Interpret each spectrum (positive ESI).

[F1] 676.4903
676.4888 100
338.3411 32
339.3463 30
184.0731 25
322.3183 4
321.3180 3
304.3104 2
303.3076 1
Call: Level 3: PC 28:1 | C36H70NO8P | [M+H]+. tR 4.7 min.
Peaks: 184.0731 = C5H15NO4P+; 338.3411 = C22H44NO+; 676.4888 = C36H71NO8P+ (precursor)

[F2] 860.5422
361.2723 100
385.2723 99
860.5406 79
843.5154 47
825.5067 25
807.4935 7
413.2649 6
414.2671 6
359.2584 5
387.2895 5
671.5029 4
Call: Best ion formula, uncertain: C48H79NO10P+. tR 4.7 min.
Peaks: 359.2584 = C23H35O3+; 361.2723 = C23H37O3+; 387.2895 = C25H39O3+; 413.2649 = C19H42O7P+; 807.4935 = C48H72O8P+ (loss of 2 H2O + NH3); 825.5067 = C48H74O9P+ (loss of H2O + NH3); 843.5154 = C48H76O10P+ (loss of NH3); 860.5406 = C48H79NO10P+ (precursor)

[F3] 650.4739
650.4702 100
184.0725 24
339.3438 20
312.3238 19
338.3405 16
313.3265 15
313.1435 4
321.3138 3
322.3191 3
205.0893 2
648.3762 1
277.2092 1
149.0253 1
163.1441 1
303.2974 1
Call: PC 26:0, C34H68NO8P, [M+H]+; phosphatidylcholine by its class-specific fragments. Sum composition; the individual chains are not resolved. tR 4.4 min.
Peaks: 184.0725 = C5H15NO4P+; 321.3138 = C22H41O+; 338.3405 = C22H44NO+; 650.4702 = C34H69NO8P+ (precursor)

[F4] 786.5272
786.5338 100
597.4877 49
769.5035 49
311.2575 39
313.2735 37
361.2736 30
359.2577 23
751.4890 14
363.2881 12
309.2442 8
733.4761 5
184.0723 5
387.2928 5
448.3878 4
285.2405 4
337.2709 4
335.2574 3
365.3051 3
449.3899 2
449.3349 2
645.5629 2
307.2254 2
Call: phosphatidylglycerol (or its isomer BMP); PG 36:5; C42H73O10P; [M+NH4]+. tR 4.7 min.
Peaks: 285.2405 = C17H33O3+; 309.2442 = C19H33O3+; 311.2575 = C19H35O3+; 313.2735 = C19H37O3+; 335.2574 = C21H35O3+; 359.2577 = C23H35O3+; 361.2736 = C23H37O3+; 363.2881 = C23H39O3+; 365.3051 = C23H41O3+; 733.4761 = C42H70O8P+ (loss of 2 H2O + NH3); 751.4890 = C42H72O9P+ (loss of H2O + NH3); 769.5035 = C42H74O10P+ (loss of NH3); 786.5338 = C42H77NO10P+ (precursor)

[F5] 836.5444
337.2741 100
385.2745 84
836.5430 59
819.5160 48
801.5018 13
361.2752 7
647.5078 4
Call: C46H79NO10P+; most likely C46H75O10P as [M+NH4]+. No structure assigned. tR 4.7 min.
Peaks: 337.2741 = C21H37O3+; 361.2752 = C23H37O3+; 385.2745 = C25H37O3+; 801.5018 = C46H74O9P+ (loss of H2O + NH3); 819.5160 = C46H76O10P+ (loss of NH3); 836.5430 = C46H79NO10P+ (precursor)

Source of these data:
Source: Homo sapiens
Study design: Glioblastoma stem-like cells (GSC 8-11) were transduced with lentiviral shRNA against ACADM (two hairpins) or a scrambled control to see how lipid levels change when ACADM is knocked down. Each sample was split into four replicates for lipidomics.
Material: cultured cells
Genotype: ACADM knockdown (shACADM4)
Strain: GSC 8-11
Dataset: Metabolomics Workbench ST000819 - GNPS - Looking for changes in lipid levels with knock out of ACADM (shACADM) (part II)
